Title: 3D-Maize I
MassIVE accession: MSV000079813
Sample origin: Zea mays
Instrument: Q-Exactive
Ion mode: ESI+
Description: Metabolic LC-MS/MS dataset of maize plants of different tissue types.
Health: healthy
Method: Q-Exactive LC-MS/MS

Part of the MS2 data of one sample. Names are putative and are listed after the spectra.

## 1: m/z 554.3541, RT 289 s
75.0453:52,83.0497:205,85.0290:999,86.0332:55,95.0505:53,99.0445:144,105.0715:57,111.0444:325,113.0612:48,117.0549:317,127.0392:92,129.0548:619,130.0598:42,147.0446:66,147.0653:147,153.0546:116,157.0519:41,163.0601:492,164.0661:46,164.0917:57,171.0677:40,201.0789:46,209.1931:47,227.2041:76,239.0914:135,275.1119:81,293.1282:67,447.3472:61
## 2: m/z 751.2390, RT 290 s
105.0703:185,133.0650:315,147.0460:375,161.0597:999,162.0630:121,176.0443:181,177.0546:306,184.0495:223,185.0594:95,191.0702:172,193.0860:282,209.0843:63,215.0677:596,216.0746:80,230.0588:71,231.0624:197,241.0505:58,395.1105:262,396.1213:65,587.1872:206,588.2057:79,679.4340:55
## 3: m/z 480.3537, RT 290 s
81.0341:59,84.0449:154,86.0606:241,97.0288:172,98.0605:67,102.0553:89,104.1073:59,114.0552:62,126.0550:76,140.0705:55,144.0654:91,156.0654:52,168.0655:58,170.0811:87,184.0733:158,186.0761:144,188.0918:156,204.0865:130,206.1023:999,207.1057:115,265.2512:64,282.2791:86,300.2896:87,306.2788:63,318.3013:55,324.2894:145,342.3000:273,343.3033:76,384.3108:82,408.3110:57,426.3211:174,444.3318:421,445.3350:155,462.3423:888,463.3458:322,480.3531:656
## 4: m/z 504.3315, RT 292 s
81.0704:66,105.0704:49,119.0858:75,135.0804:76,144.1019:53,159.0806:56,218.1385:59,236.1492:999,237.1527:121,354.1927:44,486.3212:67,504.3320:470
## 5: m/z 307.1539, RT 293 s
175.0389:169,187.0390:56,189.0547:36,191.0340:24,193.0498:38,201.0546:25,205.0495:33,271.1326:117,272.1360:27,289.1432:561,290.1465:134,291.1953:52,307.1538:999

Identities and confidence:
1 (554.3541): Ion C26H52NO11+, likely [M+NH4]+ of C26H48O11; structure open.
Possible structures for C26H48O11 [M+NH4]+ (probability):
- CCCCCCCCCCCC(CC(=O)O)OC1OC(C)C(O)C(O)C1OC1OC(C)C(O)C(O)C1O (37%)
- none of these (63%)
Peak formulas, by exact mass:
- 275.1119 C12H19O7+
- 239.0914 C12H15O5+
- 164.0917 C6H14NO4+
- 163.0601 C6H11O5+
- 153.0546 C8H9O3+
- 147.0653 C6H11O4+
- 147.0446 C9H7O2+
- 129.0548 C6H9O3+
- 127.0392 C6H7O3+
- 117.0549 C5H9O3+
- 111.0444 C6H7O2+
- 99.0445 C5H7O2+
- 85.0290 C4H5O2+
- 83.0497 C5H7O+
2 (751.2390): Ion C40H40NaO13+, likely [M+Na]+ of C40H40O13; structure open.
Peak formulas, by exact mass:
- 395.1105 C20H20NaO7+
- 241.0505 C14H9O4+
- 231.0624 C11H12NaO4+
- 215.0677 C11H12NaO3+
- 193.0860 C11H13O3+
- 191.0702 C11H11O3+
- 185.0594 C12H9O2+
- 184.0495 C10H9NaO2+•
- 177.0546 C10H9O3+
- 176.0443 C8H9NaO3+•
- 161.0597 C10H9O2+
- 133.0650 C9H9O+
- 105.0703 C8H9+
3 (480.3537): Ion C24H50NO8+, likely [M+H]+ of C24H49NO8; structure open.
Peak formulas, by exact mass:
- 480.3531 C24H50NO8+ (precursor)
- 462.3423 C24H48NO7+ (loss of H2O)
- 444.3318 C24H46NO6+ (loss of 2 H2O)
- 426.3211 C24H44NO5+ (loss of 3 H2O)
- 408.3110 C24H42NO4+ (loss of H8O4)
- 384.3108 C22H42NO4+ (loss of C2H8O4)
- 342.3000 C20H40NO3+
- 318.3013 C18H40NO3+
- 300.2896 C18H38NO2+
- 282.2791 C18H36NO+
- 206.1023 C8H16NO5+
- 204.0865 C8H14NO5+
- 188.0918 C8H14NO4+
- 186.0761 C8H12NO4+
- 184.0733 C9H12O4+•
- 170.0811 C8H12NO3+
- 168.0655 C8H10NO3+
- 156.0654 C7H10NO3+
- 144.0654 C6H10NO3+
- 140.0705 C7H10NO2+
- 126.0550 C6H8NO2+
- 114.0552 C5H8NO2+
- 104.1073 C5H14NO+
- 102.0553 C4H8NO2+
- 98.0605 C5H8NO+
- 97.0288 C5H5O2+
- 86.0606 C4H8NO+
- 84.0449 C4H6NO+
- 81.0341 C5H5O+
4 (504.3315): The ion is C29H46NO6+.
Peak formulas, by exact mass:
- 504.3320 C29H46NO6+ (precursor)
- 486.3212 C29H44NO5+ (loss of H2O)
- 354.1927 C18H28NO6+
- 236.1492 C10H22NO5+
- 218.1385 C10H20NO4+
- 159.0806 C11H11O+
- 144.1019 C7H14NO2+
- 135.0804 C9H11O+
- 119.0858 C9H11+
- 105.0704 C8H9+
- 81.0704 C6H9+
5 (307.1539): Ion C17H23O5+, likely [M+H]+ of C17H22O5; structure open.
Peak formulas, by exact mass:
- 307.1538 C17H23O5+ (precursor)
- 289.1432 C17H21O4+ (loss of H2O)
- 271.1326 C17H19O3+ (loss of 2 H2O)
- 205.0495 C11H9O4+
- 193.0498 C10H9O4+
- 191.0340 C10H7O4+
- 189.0547 C11H9O3+
- 175.0389 C10H7O3+
